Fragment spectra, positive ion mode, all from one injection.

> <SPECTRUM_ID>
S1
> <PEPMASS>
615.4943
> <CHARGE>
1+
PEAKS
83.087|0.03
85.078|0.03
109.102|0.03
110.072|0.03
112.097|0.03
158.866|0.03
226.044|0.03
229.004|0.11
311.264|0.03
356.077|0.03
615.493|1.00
No annotation. Eluted at 606 s.

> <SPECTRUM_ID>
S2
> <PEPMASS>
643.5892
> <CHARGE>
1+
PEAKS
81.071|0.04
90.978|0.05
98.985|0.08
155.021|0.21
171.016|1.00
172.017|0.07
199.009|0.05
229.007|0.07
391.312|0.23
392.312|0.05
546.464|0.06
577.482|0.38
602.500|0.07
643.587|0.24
No confident match or formula. Eluted at 607 s.

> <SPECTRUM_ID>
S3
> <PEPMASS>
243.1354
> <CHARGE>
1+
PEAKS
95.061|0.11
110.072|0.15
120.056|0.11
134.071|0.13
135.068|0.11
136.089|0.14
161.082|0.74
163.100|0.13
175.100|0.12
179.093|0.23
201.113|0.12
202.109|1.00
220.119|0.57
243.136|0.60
Composition C12H15N6+; not identified further. This ion alone may not settle the call. Estimated probability 0.97. Eluted at 607 s.

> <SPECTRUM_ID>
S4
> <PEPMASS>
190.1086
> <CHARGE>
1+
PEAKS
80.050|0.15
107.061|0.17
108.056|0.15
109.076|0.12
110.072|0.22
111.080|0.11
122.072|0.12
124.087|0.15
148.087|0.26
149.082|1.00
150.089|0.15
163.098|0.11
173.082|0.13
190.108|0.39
Fragment formulas: 149.082 C7H9N4+, 148.087 C8H10N3+. Composition C9H12N5+; not identified further. Estimated probability 0.97. Eluted at 609 s.

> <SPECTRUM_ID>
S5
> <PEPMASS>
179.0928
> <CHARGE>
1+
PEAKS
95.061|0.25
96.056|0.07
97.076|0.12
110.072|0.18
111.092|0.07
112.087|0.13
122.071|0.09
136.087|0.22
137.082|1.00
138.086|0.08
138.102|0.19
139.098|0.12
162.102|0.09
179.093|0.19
Fragment formulas: 137.082 C6H9N4+, 95.061 C5H7N2+. Composition C8H11N4O+; not identified further. Estimated probability 0.96. Eluted at 610 s.

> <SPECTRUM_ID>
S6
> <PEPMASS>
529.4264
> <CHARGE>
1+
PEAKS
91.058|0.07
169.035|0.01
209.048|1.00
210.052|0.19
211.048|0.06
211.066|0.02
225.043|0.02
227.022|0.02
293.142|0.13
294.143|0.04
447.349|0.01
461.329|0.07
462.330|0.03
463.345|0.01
No annotation. Eluted at 610 s.

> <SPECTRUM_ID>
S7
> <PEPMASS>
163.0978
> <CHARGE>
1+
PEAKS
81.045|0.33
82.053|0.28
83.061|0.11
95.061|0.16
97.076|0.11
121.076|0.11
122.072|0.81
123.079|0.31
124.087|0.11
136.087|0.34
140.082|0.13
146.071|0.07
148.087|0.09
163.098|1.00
Fragments: 136.087 C7H10N3+, 122.072 C6H8N3+, 95.061 C5H7N2+, 81.045 C4H5N2+. Composition C8H11N4+; not identified further. Estimated probability 1.00. Eluted at 611 s.

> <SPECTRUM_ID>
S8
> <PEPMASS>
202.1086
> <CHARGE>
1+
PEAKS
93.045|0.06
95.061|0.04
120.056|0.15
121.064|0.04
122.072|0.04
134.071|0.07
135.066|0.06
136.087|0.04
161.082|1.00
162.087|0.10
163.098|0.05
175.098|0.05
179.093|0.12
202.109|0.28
Fragments: 161.082 C8H9N4+, 134.071 C7H8N3+, 120.056 C6H6N3+, 93.045 C5H5N2+. Composition C10H12N5+; not identified further. Estimated probability 0.99. Eluted at 611 s.

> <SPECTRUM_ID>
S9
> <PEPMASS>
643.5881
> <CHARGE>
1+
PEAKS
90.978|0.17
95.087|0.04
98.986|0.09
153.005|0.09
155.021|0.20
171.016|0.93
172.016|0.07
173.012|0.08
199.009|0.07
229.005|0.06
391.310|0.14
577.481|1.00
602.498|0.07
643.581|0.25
Not annotated. Eluted at 613 s.

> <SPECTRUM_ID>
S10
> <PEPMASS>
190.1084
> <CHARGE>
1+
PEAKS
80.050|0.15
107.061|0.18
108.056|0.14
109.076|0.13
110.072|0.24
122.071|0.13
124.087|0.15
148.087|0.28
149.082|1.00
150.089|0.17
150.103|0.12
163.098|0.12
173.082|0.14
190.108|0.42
Main product ions: 149.082 C7H9N4+, 148.087 C8H10N3+. Composition C9H12N5+; not identified further. Estimated probability 0.97. Eluted at 615 s.

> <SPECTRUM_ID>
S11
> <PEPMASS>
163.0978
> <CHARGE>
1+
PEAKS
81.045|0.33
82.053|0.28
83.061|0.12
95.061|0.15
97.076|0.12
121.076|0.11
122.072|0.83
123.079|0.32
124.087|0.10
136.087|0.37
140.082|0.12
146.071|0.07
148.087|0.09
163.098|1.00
Assigned ions: 136.087 C7H10N3+, 122.072 C6H8N3+. Composition C8H11N4+; not identified further. Estimated probability 1.00. Eluted at 617 s.

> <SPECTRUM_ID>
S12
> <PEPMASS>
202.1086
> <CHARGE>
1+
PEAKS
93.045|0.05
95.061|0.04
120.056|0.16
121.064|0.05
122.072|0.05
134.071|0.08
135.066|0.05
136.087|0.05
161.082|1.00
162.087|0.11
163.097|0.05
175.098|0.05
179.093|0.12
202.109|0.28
Main product ions: 161.082 C8H9N4+, 134.071 C7H8N3+, 120.056 C6H6N3+. Composition C10H12N5+; not identified further. Estimated probability 0.99. Eluted at 617 s.

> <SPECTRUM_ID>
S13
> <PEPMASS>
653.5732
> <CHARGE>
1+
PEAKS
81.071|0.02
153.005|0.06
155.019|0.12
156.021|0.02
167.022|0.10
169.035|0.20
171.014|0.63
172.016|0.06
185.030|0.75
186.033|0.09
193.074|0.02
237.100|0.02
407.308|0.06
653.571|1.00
Unassigned. Eluted at 617 s.

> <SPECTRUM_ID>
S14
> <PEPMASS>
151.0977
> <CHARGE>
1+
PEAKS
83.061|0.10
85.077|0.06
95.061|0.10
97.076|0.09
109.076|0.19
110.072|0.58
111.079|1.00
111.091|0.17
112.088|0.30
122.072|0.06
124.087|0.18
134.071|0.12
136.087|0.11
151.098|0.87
Fragment formulas: 112.088 C5H10N3+, 110.072 C5H8N3+, 109.076 C6H9N2+. Composition C7H11N4+; not identified further. Estimated probability 0.99. Eluted at 618 s.

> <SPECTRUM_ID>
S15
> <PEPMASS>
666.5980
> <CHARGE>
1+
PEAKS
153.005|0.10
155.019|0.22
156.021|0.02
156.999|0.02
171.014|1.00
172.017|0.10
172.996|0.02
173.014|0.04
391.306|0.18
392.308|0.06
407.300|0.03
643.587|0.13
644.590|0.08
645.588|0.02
No annotation. Eluted at 618 s.

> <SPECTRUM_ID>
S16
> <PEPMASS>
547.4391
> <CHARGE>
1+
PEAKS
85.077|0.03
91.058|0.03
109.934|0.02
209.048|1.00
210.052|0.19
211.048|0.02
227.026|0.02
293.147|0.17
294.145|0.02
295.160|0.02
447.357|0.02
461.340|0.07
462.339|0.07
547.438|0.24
Unassigned. Eluted at 619 s.

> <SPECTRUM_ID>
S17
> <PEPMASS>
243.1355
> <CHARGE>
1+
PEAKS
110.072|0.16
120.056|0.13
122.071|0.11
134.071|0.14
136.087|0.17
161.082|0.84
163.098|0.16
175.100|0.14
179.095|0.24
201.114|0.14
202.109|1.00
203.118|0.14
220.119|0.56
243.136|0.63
Composition C12H15N6+; not identified further. This ion alone may not settle the call. Estimated probability 0.97. Eluted at 619 s.

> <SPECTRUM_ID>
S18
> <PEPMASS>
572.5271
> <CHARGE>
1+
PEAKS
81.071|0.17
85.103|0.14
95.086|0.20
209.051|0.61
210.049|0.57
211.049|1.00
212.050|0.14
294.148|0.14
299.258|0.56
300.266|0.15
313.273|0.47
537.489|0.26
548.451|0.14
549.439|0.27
Assigned ions: 537.489 C34H65O4+, 95.086 C7H11+, 81.071 C6H9+. The ion is best explained as C34H70NO5+. Eluted at 621 s.

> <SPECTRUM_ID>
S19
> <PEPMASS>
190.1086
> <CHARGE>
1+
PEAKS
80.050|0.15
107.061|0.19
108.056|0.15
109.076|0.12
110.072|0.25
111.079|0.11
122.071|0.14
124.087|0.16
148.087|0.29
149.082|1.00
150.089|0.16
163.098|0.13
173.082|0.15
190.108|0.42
Assigned ions: 149.082 C7H9N4+, 148.087 C8H10N3+, 110.072 C5H8N3+, 107.061 C6H7N2+. Composition C9H12N5+; not identified further. Estimated probability 0.97. Eluted at 621 s.

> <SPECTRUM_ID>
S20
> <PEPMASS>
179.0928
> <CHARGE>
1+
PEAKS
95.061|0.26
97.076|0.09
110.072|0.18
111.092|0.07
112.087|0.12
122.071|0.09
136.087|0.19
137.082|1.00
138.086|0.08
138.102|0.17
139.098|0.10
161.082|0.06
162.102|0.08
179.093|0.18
Fragments: 137.082 C6H9N4+, 136.087 C7H10N3+, 110.072 C5H8N3+, 95.061 C5H7N2+. Composition C8H11N4O+; not identified further. Estimated probability 0.96. Eluted at 622 s.

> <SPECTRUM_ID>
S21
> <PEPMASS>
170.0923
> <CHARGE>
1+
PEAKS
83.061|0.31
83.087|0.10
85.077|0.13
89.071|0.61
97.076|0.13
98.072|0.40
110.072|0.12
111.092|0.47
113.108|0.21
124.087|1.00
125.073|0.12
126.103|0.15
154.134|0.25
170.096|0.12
Main product ions: 124.087 C6H10N3+, 111.092 C6H11N2+, 98.072 C4H8N3+, 89.071 C3H9N2O+. Ion C7H12N3O2+, likely [M+H]+ of C7H11N3O2; structure open. Estimated probability 0.80. Eluted at 622 s.

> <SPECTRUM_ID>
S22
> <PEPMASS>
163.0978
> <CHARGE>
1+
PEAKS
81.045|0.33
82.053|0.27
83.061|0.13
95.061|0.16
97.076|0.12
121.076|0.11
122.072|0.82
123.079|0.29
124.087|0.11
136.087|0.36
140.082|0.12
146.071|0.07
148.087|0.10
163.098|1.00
Assigned ions: 136.087 C7H10N3+, 122.072 C6H8N3+, 97.076 C5H9N2+, 95.061 C5H7N2+, 83.061 C4H7N2+, 81.045 C4H5N2+. Composition C8H11N4+; not identified further. Estimated probability 1.00. Eluted at 623 s.

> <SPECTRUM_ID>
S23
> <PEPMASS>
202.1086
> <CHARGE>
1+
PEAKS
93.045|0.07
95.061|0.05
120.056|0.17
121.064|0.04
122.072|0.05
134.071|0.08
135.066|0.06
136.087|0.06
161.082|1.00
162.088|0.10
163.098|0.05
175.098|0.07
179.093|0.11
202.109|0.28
Assigned ions: 161.082 C8H9N4+, 134.071 C7H8N3+, 120.056 C6H6N3+, 93.045 C5H5N2+. Composition C10H12N5+; not identified further. Estimated probability 0.99. Eluted at 623 s.

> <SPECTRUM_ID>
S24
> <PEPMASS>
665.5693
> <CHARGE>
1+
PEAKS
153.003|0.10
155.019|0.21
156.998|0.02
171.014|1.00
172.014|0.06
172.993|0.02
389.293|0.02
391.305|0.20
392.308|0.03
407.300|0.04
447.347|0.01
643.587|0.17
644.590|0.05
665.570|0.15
Unknown. Eluted at 624 s.

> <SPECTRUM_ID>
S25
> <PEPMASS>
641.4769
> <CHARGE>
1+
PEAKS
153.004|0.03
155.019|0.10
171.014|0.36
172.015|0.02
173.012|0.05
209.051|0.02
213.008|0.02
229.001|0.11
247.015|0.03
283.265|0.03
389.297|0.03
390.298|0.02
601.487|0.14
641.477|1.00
Unassigned. Eluted at 624 s.

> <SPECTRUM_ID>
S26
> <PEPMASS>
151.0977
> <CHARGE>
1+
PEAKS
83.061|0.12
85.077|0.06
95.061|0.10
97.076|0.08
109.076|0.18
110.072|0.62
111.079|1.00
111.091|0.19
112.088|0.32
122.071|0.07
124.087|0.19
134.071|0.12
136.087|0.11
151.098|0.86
Assigned ions: 112.088 C5H10N3+, 110.072 C5H8N3+. Composition C7H11N4+; not identified further. Estimated probability 0.99. Eluted at 624 s.

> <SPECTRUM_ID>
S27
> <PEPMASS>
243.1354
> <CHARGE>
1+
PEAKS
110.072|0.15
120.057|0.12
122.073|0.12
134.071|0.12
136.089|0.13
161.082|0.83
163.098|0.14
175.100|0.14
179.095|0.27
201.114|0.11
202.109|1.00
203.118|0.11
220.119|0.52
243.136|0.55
Composition C12H15N6+; not identified further. This ion alone may not settle the call. Estimated probability 0.97. Eluted at 625 s.

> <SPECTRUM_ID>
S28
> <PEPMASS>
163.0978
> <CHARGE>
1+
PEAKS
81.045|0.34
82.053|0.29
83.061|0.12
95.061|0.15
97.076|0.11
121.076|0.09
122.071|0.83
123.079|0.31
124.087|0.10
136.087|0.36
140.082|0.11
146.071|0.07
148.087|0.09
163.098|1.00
Assigned ions: 136.087 C7H10N3+, 122.071 C6H8N3+, 97.076 C5H9N2+, 95.061 C5H7N2+, 83.061 C4H7N2+, 81.045 C4H5N2+. Composition C8H11N4+; not identified further. Estimated probability 1.00. Eluted at 629 s.

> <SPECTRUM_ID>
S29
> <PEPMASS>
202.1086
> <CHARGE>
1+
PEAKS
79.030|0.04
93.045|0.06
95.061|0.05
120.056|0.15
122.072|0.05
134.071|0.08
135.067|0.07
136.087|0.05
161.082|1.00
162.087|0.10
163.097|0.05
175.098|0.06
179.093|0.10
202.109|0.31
Fragments: 161.082 C8H9N4+, 135.067 C6H7N4+, 134.071 C7H8N3+, 120.056 C6H6N3+. Composition C10H12N5+; not identified further. Estimated probability 0.99. Eluted at 629 s.

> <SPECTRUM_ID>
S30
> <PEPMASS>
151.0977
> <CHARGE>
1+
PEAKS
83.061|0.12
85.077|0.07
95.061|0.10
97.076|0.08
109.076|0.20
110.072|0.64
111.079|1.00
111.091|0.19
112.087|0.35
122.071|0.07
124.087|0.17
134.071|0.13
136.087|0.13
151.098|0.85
Assigned ions: 134.071 C7H8N3+, 124.087 C6H10N3+, 112.087 C5H10N3+, 111.091 C6H11N2+, 110.072 C5H8N3+, 109.076 C6H9N2+. Composition C7H11N4+; not identified further. Estimated probability 0.99. Eluted at 630 s.

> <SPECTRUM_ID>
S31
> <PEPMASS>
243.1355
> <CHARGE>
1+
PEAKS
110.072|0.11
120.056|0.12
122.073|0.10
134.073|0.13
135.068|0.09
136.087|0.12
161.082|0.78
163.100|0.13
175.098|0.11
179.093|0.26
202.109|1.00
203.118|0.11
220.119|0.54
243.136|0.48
Composition C12H15N6+; not identified further. This ion alone may not settle the call. Estimated probability 0.97. Eluted at 632 s.

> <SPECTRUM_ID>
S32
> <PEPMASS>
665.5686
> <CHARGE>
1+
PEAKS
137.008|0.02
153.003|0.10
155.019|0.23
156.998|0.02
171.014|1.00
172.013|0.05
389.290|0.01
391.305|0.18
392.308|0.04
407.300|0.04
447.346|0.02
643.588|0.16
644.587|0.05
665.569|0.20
Unassigned. Eluted at 632 s.

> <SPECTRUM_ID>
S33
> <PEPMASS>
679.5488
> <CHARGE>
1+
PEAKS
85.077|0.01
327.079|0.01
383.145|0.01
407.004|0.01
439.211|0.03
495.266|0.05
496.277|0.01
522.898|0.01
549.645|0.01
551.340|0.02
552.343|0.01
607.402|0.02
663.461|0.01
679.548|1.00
Unassigned. Eluted at 632 s.

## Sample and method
Instrument: Q Exactive
Preparation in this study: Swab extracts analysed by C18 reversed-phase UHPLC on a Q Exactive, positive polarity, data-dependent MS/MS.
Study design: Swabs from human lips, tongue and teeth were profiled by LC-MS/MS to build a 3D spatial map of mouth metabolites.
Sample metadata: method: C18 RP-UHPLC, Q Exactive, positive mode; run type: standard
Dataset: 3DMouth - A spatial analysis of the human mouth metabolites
